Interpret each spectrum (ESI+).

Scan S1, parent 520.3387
60.081 7 C3H10N+
71.074 2
81.070 2
86.097 25 C5H12N+
104.107 73 C5H14NO+
125.000 11 C2H6O4P+
184.073 100 C5H15NO4P+
337.274 1
502.328 5
520.339 36 precursor
Result: LPC 18:2, C26H50NO7P, [M+H]+; lysophosphatidylcholine by its class-specific fragments. RT 171 s.

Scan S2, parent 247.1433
60.081 41 C3H10N+ protonated trimethylamine
118.065 6 C8H8N+ (piece *c1c[nH]c2ccccc12)
144.081 10 C10H10N+
146.060 55 C9H8NO+
170.060 3 C11H8NO+ (C3H11NO lost)
188.070 100 C11H10NO2+ (C3H9N lost)
247.143 3 precursor
Result: [M+H]+, C14H18N2O2, C[N+](C)(C)C(Cc1c[nH]c2ccccc12)C(=O)[O-], Hypaphorine [level 2]. Belongs to Organic acids and derivatives > Carboxylic acids and derivatives. RT 180 s.

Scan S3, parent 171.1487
55.055 5 C4H7+
72.045 65 C3H6NO+ (C6H13N lost)
83.086 17 C6H11+ (C3H8N2O lost)
89.071 79 C3H9N2O+ (C6H10 lost)
153.103 1
171.149 100 precursor
Result: C9H19N2O+; most likely C9H18N2O as [M+H]+. No structure assigned. RT 184 s.
Ranked candidates for C9H18N2O [M+H]+: 3-Cyclohexyl-1,1-dimethylurea, CN(C)C(=O)NC1CCCCC1: 28% | something else: 72%

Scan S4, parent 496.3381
60.081 8 C3H10N+
71.074 2
86.097 27 C5H12N+
104.107 91 C5H14NO+
125.000 10 C2H6O4P+
184.073 100 C5H15NO4P+
258.110 1
313.273 3
478.329 10 C24H49NO6P+ (H2O lost)
496.339 74 precursor
Result: Fragments are those of a lysophosphatidylcholine. Mass fits LPC 16:0, C24H50NO7P, as [M+H]+. Branching and the place of the chain on the backbone are not determined. RT 187 s.

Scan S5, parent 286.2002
55.055 1
60.081 9 C3H10N+
85.029 100 C4H5O2+
97.102 4 C7H13+
125.096 2
144.102 3
227.127 11 C12H19O4+ (C3H9N lost)
286.201 58 precursor
Result: The ion is C15H28NO4+. Likely class: Fatty Acyls. RT 190 s.

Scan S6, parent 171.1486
55.055 3 C4H7+
72.045 64 C3H6NO+ (C6H13N lost)
83.086 14 C6H11+ (C3H8N2O lost)
89.071 75 C3H9N2O+ (C6H10 lost)
154.122 1
171.149 100 precursor
Result: C9H19N2O+; most likely C9H18N2O as [M+H]+. No structure assigned. RT 196 s.
Ranked candidates for C9H18N2O [M+H]+: 3-Cyclohexyl-1,1-dimethylurea, CN(C)C(=O)NC1CCCCC1: 28% | something else: 72%

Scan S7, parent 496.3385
57.071 1
60.081 10 C3H10N+
86.097 30 C5H12N+
104.107 87 C5H14NO+
125.000 12 C2H6O4P+
184.073 100 C5H15NO4P+
209.055 2
313.275 3
478.328 7 C24H49NO6P+ (H2O lost)
496.340 57 precursor
Result: Fragments are those of a lysophosphatidylcholine. Mass fits LPC 16:0, C24H50NO7P, as [M+H]+. Branching and the place of the chain on the backbone are not determined. RT 200 s.

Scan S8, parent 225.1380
100.112 2
132.081 2 C9H10N+ (C6H7N lost)
133.089 2
158.944 2
166.065 10 C12H8N+ (C3H9N lost)
169.089 9 C12H11N+•
182.085 2
183.091 17 C12H11N2+ (C3H6 lost)
184.112 2 C13H14N+ (C2H3N lost)
208.113 3 C15H14N+ (NH3 lost)
210.030 2
225.138 100 precursor
Result: C15H17N2+; most likely C15H16N2 as [M+H]+. No structure assigned. RT 200 s.

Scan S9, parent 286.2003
55.055 1
60.081 9 C3H10N+
85.029 100 C4H5O2+
97.102 4 C7H13+
125.096 2
144.102 3
227.127 12 C12H19O4+ (C3H9N lost)
286.201 69 precursor
Result: The ion is C15H28NO4+. Likely class: Fatty Acyls. RT 203 s.

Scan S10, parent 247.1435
60.081 41 C3H10N+ protonated trimethylamine
118.065 6 C8H8N+ (piece *c1c[nH]c2ccccc12)
144.081 8 C10H10N+
146.060 48 C9H8NO+
170.060 3 C11H8NO+ (C3H11NO lost)
188.070 100 C11H10NO2+ (C3H9N lost)
247.144 3 precursor
Result: Neutral formula C14H18N2O2 ([M+H]+); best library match Hypaphorine, SMILES C[N+](C)(C)C(Cc1c[nH]c2ccccc12)C(=O)[O-]. Compound class: Carboxylic acids and derivatives. RT 206 s.

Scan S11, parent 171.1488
55.055 5 C4H7+
72.045 67 C3H6NO+ (C6H13N lost)
83.086 16 C6H11+ (C3H8N2O lost)
89.071 84 C3H9N2O+ (C6H10 lost)
153.102 1
171.149 100 precursor
Result: C9H19N2O+; most likely C9H18N2O as [M+H]+. No structure assigned. RT 209 s.
Ranked candidates for C9H18N2O [M+H]+: 3-Cyclohexyl-1,1-dimethylurea, CN(C)C(=O)NC1CCCCC1: 28% | something else: 72%

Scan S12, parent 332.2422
60.081 11 C3H10N+
69.070 1
85.029 100 C4H5O2+
103.039 3
135.117 2
144.102 2
145.049 5 C6H9O4+
153.127 5 C10H17O+
255.158 3
273.171 3
301.997 1
332.243 99 precursor
Result: Level 3: CAR 10:0;O | C17H33NO5 | [M+H]+. RT 210 s.

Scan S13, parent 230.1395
57.071 2 C4H9+
66.035 1 C4H4N+
82.066 2 C5H8N+
107.061 2 C6H7N2+
124.087 10 C6H10N3+
148.088 1 C8H10N3+ (C4H6N2 lost)
149.082 2 C7H9N4+ (C5H7N lost)
189.114 5 C10H13N4+ (C2H3N lost)
212.238 2
230.140 100 precursor
Result: The ion is C12H16N5+. Likely class: Diazines. RT 210 s.

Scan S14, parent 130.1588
57.071 31 C4H9+ (C4H11N lost)
74.097 35 C4H12N+ (C4H8 lost)
123.894 1
130.159 100 precursor
Result: The ion is C8H20N+. Likely class: Organonitrogen compounds. RT 212 s.

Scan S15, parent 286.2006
55.055 1
60.081 8 C3H10N+
83.086 1
85.029 100 C4H5O2+
97.102 4 C7H13+
125.096 2
144.102 3
227.127 11 C12H19O4+ (C3H9N lost)
286.201 52 precursor
Result: The ion is C15H28NO4+. Likely class: Fatty Acyls. RT 215 s.

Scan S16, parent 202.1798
57.071 1
62.061 16 C2H8NO+
67.032 1
67.048 1
83.086 1 C6H11+
84.081 1 C5H10N+ tetrahydropyridinium (piperidine type)
85.065 4 C5H9O+
102.092 59 C5H12NO+
123.117 3 C9H15+ (C2H9NO2 lost)
146.117 2 C7H16NO2+ (C4H8 lost)
184.075 2
202.180 100 precursor
Result: [M+H]+, C11H23NO2, CC1(C)CC(O)CC(C)(C)N1CCO, 4-Hydroxy-1-(2-hydroxyethyl)-2,2,6,6-tetramethylpiperidine [level 2]. RT 215 s.

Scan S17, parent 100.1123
55.055 56 C4H7+ (C2H7N lost)
83.061 52
83.086 100 C6H11+ (NH3 lost)
100.112 13 precursor
Result: The ion is C6H14N+. RT 216 s.

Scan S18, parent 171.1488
55.055 4 C4H7+
72.045 69 C3H6NO+ (C6H13N lost)
83.086 16 C6H11+ (C3H8N2O lost)
89.071 80 C3H9N2O+ (C6H10 lost)
153.102 1
171.149 100 precursor
Result: C9H19N2O+; most likely C9H18N2O as [M+H]+. No structure assigned. RT 221 s.
Ranked candidates for C9H18N2O [M+H]+: 3-Cyclohexyl-1,1-dimethylurea, CN(C)C(=O)NC1CCCCC1: 28% | something else: 72%

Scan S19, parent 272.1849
55.019 2
58.066 12 C3H8N+
60.081 4
83.086 3
85.029 100 C4H5O2+
111.080 8 C7H11O+
120.009 3
123.117 3
129.091 3
209.107 2
209.899 4
213.111 23
227.070 2
272.186 52 precursor
Result: acylcarnitine; CAR 7:1; C14H25NO4; [M+H]+. RT 222 s.

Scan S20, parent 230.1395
82.066 2 C5H8N+
107.061 2 C6H7N2+
124.087 12 C6H10N3+
148.087 2 C8H10N3+ (C4H6N2 lost)
149.082 2 C7H9N4+ (C5H7N lost)
170.169 1
185.209 1
189.113 3 C10H13N4+ (C2H3N lost)
230.140 100 precursor
Result: The ion is C12H16N5+. Likely class: Diazines. RT 222 s.

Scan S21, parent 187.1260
65.929 4
83.086 23 C6H11+
88.022 100 C3H6NS+ (C6H13N lost)
94.912 4
109.002 4
187.126 39 precursor
Result: C9H19N2S+; most likely C9H18N2S as [M+H]+. No structure assigned. RT 222 s.
Ranked candidates for C9H18N2S [M+H]+: 3-cyclohexyl-1,1-dimethylthiourea, CN(C)C(=S)NC1CCCCC1: 22% | 1-cyclohexyl-3-ethylthiourea, CCNC(=S)NC1CCCCC1: 3% | something else: 75%

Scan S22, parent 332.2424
60.081 11 C3H10N+
69.070 3
85.029 100 C4H5O2+
103.039 3
135.117 3
144.102 3
145.049 9 C6H9O4+
153.127 2
173.922 2
208.262 3
226.799 2
278.961 2
332.243 79 precursor
Result: CAR 10:0;O, C17H33NO5, [M+H]+; acylcarnitine by its class-specific fragments. RT 225 s.

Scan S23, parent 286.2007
60.081 10 C3H10N+
85.029 100 C4H5O2+
97.102 4 C7H13+
125.096 3
144.102 2
227.127 14 C12H19O4+ (C3H9N lost)
286.201 66 precursor
Result: The ion is C15H28NO4+. Likely class: Fatty Acyls. RT 227 s.

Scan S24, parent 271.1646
55.055 5 C4H7+
83.061 4 C4H7N2+
83.086 4
84.045 35 C4H6NO+
97.101 19 C7H13+
101.071 11 C4H9N2O+
125.096 29 C8H13O+
129.066 26 C5H9N2O2+
130.050 100 C5H8NO3+
139.050 15 C6H7N2O2+
142.122 13 C8H16NO+
147.076 37 C5H11N2O3+
254.138 10 C13H20NO4+ (NH3 lost)
271.166 33 precursor
Result: C13H23N2O4+; most likely C13H22N2O4 as [M+H]+. No structure assigned. Likely class: Carboxylic acids and derivatives. RT 231 s.

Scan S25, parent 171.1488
55.055 5 C4H7+
58.066 1
72.045 71 C3H6NO+ (C6H13N lost)
83.086 17 C6H11+ (C3H8N2O lost)
89.071 79 C3H9N2O+ (C6H10 lost)
153.101 1
171.149 100 precursor
Result: C9H19N2O+; most likely C9H18N2O as [M+H]+. No structure assigned. RT 234 s.
Ranked candidates for C9H18N2O [M+H]+: 3-Cyclohexyl-1,1-dimethylurea, CN(C)C(=O)NC1CCCCC1: 28% | something else: 72%

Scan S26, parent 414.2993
76.040 22 C2H6NO2+
81.070 10 C6H9+
95.086 9 C7H11+
133.101 10 C10H13+
135.117 11 C10H15+
147.117 11 C11H15+
158.081 11 C7H12NO3+
161.132 10 C12H17+
175.148 9 C13H19+
201.164 13 C15H21+
215.179 14 C16H23+
321.257 17 C24H33+ (C2H7NO3 lost)
339.268 25 C24H35O+ (C2H5NO2 lost)
414.300 100 precursor
Result: The ion is C26H40NO3+. Likely class: Steroids and steroid derivatives. RT 234 s.

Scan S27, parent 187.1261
78.897 4
83.086 15 C6H11+
88.022 100 C3H6NS+ (C6H13N lost)
145.103 5
187.127 31 precursor
Result: C9H19N2S+; most likely C9H18N2S as [M+H]+. No structure assigned. RT 238 s.
Ranked candidates for C9H18N2S [M+H]+: 3-cyclohexyl-1,1-dimethylthiourea, CN(C)C(=S)NC1CCCCC1: 8% | N,4-diethyl-4-methyl-1,3-thiazinan-2-imine, CCN=C1NC(C)(CC)CCS1: 3% | CSCC(N)=NC1CCCCC1 (in silico): 3% | something else: 86%

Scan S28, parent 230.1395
82.059 2
82.065 2 C5H8N+
107.061 2 C6H7N2+
124.087 10 C6H10N3+
148.087 2 C8H10N3+ (C4H6N2 lost)
189.113 4
209.889 4
210.013 2
230.140 100 precursor
Result: The ion is C12H16N5+. Likely class: Diazines. RT 243 s.

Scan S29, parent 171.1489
55.055 4 C4H7+
72.045 65 C3H6NO+ (C6H13N lost)
83.086 14 C6H11+ (C3H8N2O lost)
89.071 74 C3H9N2O+ (C6H10 lost)
171.149 100 precursor
Result: C9H19N2O+; most likely C9H18N2O as [M+H]+. No structure assigned. RT 247 s.
Ranked candidates for C9H18N2O [M+H]+: 3-Cyclohexyl-1,1-dimethylurea, CN(C)C(=O)NC1CCCCC1: 28% | something else: 72%

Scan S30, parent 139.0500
51.920 5
69.009 7 C2HN2O+ (C4H6O lost)
93.044 6 C5H5N2+ (CH2O2 lost)
121.040 100 C6H5N2O+ (H2O lost)
139.050 24 precursor
Result: C6H7N2O2+; most likely C6H6N2O2 as [M+H]+. No structure assigned. RT 250 s.
Ranked candidates for C6H6N2O2 [M+H]+: Urocanic acid, O=C(O)C=Cc1cnc[nH]1: 44% | 2-aminonicotinic acid, Nc1ncccc1C(=O)O: 13% | 4-aminonicotinic acid, Nc1ccncc1C(=O)O: 6% | something else: 37%

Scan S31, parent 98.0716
57.045 38 C2H5N2+ (C2H3N lost)
70.066 22
71.061 3 C3H7N2+ (HCN lost)
81.045 11 C4H5N2+ (NH3 lost)
98.072 100 precursor
Result: The ion is C4H8N3+. RT 252 s.

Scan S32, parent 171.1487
55.055 6 C4H7+
72.045 69 C3H6NO+ (C6H13N lost)
83.086 19 C6H11+ (C3H8N2O lost)
89.071 78 C3H9N2O+ (C6H10 lost)
171.149 100 precursor
Result: C9H19N2O+; most likely C9H18N2O as [M+H]+. No structure assigned. RT 259 s.
Ranked candidates for C9H18N2O [M+H]+: 3-Cyclohexyl-1,1-dimethylurea, CN(C)C(=O)NC1CCCCC1: 28% | something else: 72%

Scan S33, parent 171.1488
55.055 4 C4H7+
72.045 63 C3H6NO+ (C6H13N lost)
83.086 15 C6H11+ (C3H8N2O lost)
89.071 78 C3H9N2O+ (C6H10 lost)
171.149 100 precursor
Result: C9H19N2O+; most likely C9H18N2O as [M+H]+. No structure assigned. RT 271 s.
Ranked candidates for C9H18N2O [M+H]+: 3-Cyclohexyl-1,1-dimethylurea, CN(C)C(=O)NC1CCCCC1: 28% | something else: 72%

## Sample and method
Species: Homo sapiens
Instrument: Q-Exactive HF
Study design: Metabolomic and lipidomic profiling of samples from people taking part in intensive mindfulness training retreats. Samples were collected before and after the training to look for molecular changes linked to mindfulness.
Time: after training
Treatment: after mindfulness training
Data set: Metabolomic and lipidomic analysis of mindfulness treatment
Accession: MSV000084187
